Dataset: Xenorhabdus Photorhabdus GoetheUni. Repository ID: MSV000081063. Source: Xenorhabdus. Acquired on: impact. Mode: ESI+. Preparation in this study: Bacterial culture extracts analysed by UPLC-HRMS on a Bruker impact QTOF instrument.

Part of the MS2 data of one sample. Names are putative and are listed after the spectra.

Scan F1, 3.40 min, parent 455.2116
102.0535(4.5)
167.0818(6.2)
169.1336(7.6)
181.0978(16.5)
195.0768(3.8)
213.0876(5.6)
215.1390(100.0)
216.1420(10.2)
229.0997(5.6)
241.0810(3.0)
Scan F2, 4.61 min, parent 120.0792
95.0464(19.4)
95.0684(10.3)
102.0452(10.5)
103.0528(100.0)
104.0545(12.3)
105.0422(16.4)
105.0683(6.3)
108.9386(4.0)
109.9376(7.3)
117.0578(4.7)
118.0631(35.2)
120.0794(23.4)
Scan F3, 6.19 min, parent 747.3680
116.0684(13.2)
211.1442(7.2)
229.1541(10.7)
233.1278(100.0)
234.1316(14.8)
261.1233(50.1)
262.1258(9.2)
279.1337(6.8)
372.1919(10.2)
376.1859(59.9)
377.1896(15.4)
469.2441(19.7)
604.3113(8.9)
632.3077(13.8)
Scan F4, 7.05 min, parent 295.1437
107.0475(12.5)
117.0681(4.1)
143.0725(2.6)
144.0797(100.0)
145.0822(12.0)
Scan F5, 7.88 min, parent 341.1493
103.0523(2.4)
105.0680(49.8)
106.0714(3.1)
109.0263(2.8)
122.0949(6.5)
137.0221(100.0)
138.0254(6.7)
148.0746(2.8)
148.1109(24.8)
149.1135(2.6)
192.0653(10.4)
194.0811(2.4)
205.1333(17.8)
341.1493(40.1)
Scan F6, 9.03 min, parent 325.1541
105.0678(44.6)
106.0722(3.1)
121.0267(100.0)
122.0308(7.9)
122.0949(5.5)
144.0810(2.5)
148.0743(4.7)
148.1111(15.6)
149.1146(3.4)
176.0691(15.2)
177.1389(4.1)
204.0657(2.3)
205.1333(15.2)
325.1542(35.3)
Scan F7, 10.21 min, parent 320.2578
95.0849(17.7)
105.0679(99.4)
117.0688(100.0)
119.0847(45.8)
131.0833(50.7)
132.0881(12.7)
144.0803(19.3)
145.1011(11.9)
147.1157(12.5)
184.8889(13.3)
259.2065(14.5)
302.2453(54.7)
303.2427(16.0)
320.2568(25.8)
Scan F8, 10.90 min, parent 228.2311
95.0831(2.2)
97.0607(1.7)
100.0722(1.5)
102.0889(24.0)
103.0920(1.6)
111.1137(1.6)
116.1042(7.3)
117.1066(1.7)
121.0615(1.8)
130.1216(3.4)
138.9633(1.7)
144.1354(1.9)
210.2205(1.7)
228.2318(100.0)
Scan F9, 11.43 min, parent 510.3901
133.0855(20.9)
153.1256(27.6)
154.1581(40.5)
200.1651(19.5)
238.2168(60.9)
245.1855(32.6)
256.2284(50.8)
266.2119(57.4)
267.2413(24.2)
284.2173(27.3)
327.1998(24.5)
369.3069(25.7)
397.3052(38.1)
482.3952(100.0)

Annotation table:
F1 (455.2116): The ion is C20H31N4O8+. Class: Polypeptides.
Assigned peaks: 102.0535 = C4H8NO2+; 167.0818 = C8H11N2O2+; 169.1336 = C9H17N2O+; 181.0978 = C14H13+
F2 (120.0792): The ion is C8H10N+.
Assigned peaks: 103.0528 = C8H7+ (loss of NH3); 120.0794 = C8H10N+ precursor
F3 (747.3680): Ion C39H51N6O9+, likely [M+H]+ of C39H50N6O9; structure open.
Assigned peaks: 116.0684 = C5H10NO2+; 632.3077 = C34H42N5O7+
F4 (295.1437): Ion C18H19N2O2+, likely [M+H]+ of C18H18N2O2; structure open. Class: Indoles and derivatives.
Assigned peaks: 107.0475 = C7H7O+; 117.0681 = C9H9+
Possible structures for C18H18N2O2 [M+H]+ (probability): O=C(Cc1ccccc1O)NCCc1c[nH]c2ccccc12 (in silico), p=0.18; not listed, p=0.82
F5 (341.1493): Ion C19H21N2O4+, likely [M+H]+ of C19H20N2O4; structure open. Class: Carboxylic acids and derivatives.
Assigned peaks: 105.0680 = C8H9+; 122.0949 = C8H12N+; 137.0221 = C7H5O3+; 148.1109 = C10H14N+; 192.0653 = C10H10NO3+; 205.1333 = C12H17N2O+; 341.1493 = C19H21N2O4+ precursor
F6 (325.1541): Ion C19H21N2O3+, likely [M+H]+ of C19H20N2O3; structure open. Class: Carboxylic acids and derivatives.
Assigned peaks: 105.0678 = C8H9+; 121.0267 = C7H5O2+; 122.0949 = C8H12N+; 148.0743 = C9H10NO+; 148.1111 = C10H14N+; 176.0691 = C10H10NO2+; 177.1389 = C11H17N2+; 205.1333 = C12H17N2O+; 325.1542 = C19H21N2O3+ precursor
Possible structures for C19H20N2O3 [M+H]+ (probability): CC1OC(c2ccccc2O)=NC1C(=O)NCCc1ccccc1, p=0.50; not listed, p=0.50
F7 (320.2578): The ion is C20H34NO2+.
Assigned peaks: 95.0849 = C7H11+; 105.0679 = C8H9+; 117.0688 = C9H9+; 119.0847 = C9H11+; 131.0833 = C10H11+; 145.1011 = C11H13+; 147.1157 = C11H15+; 302.2453 = C20H32NO+ (loss of H2O); 320.2568 = C20H34NO2+ precursor
F8 (228.2311): Ion C14H30NO+, likely [M+H]+ of C14H29NO; structure open.
Assigned peaks: 95.0831 = C7H11+; 102.0889 = C5H12NO+; 116.1042 = C6H14NO+; 130.1216 = C7H16NO+ (loss of C7H14); 144.1354 = C8H18NO+ (loss of C6H12); 210.2205 = C14H28N+ (loss of H2O); 228.2318 = C14H30NO+ precursor
Possible structures for C14H29NO [M+H]+ (probability): NN-Dimethyllauramide, CCCCCCCCCCCC(=O)N(C)C, p=0.48; Tetradecanamide, CCCCCCCCCCCCCC(N)=O, p=0.05; not listed, p=0.47
F9 (510.3901): Ion C28H52N3O5+, likely [M+H]+ of C28H51N3O5; structure open. Class: Peptidomimetics.
Assigned peaks: 153.1256 = C10H17O+; 154.1581 = C10H20N+; 238.2168 = C15H28NO+; 266.2119 = C16H28NO2+; 267.2413 = C16H31N2O+; 284.2173 = C16H30NO3+; 369.3069 = C21H41N2O3+; 482.3952 = C27H52N3O4+ (loss of CO)
